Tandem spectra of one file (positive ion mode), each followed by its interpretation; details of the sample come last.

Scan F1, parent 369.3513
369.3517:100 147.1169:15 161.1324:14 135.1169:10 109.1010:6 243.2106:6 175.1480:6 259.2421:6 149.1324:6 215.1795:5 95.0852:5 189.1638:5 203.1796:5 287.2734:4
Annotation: Fragments: 161.1324 C12H17+, 147.1169 C11H15+, 135.1169 C10H15+. Ion formula C27H45+; adduct and structure open. Class: Steroids and steroid derivatives. tR 73.7 min.

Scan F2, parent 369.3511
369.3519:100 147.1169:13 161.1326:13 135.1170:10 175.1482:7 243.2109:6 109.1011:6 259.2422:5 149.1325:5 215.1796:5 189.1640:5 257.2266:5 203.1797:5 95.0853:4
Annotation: Fragment formulas: 161.1326 C12H17+, 147.1169 C11H15+. Ion formula C27H45+; adduct and structure open. tR 74.8 min.

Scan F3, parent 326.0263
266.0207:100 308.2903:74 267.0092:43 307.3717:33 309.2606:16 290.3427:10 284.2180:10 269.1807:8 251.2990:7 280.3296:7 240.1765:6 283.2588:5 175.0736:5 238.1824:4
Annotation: Unknown. tR 74.3 min.

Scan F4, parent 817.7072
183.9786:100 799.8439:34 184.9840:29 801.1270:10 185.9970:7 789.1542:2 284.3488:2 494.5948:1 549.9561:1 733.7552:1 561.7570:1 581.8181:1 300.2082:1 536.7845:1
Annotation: No annotation. tR 74.0 min.

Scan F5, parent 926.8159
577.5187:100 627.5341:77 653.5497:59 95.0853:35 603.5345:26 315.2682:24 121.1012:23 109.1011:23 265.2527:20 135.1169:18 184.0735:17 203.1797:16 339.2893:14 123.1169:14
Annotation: Peaks explained: 653.5497 C43H73O4+, 627.5341 C41H71O4+, 603.5345 C39H71O4+, 577.5187 C37H69O4+, 315.2682 C22H35O+, 95.0853 C7H11+. Lipid: TG 56:5 (C59H104O6, [M+NH4]+). Only the total of carbons and double bonds is known. tR 71.1 min.

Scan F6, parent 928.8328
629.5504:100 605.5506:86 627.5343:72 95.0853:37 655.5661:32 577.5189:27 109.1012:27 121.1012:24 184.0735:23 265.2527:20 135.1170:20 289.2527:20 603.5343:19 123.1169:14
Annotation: Peaks explained: 629.5504 C41H73O4+, 627.5343 C41H71O4+, 605.5506 C39H73O4+, 95.0853 C7H11+. Lipid: TG 56:4 (C59H106O6, [M+NH4]+). tR 71.7 min.

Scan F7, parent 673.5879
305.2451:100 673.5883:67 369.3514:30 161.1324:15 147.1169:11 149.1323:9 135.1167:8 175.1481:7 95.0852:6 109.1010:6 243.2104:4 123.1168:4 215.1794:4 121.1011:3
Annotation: Fragment formulas: 369.3514 C27H45+, 305.2451 C18H34NaO2+, 161.1324 C12H17+, 147.1169 C11H15+. Likely formula C45H78O2 ([M+Na]+, ion C45H78NaO2+). Class: Steroids and steroid derivatives. tR 73.4 min.

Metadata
Species: Homo sapiens
MS platform: LTQ Orbitrap Velos
Study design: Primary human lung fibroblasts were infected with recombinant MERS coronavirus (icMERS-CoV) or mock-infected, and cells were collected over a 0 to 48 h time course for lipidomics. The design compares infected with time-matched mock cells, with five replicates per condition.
Run details: time: 0 h; method: lipidomics LC-MS/MS, positive mode, HSS T3, LTQ Orbitrap Velos; treatment: mock infection (no virus); material: primary lung fibroblasts
Study: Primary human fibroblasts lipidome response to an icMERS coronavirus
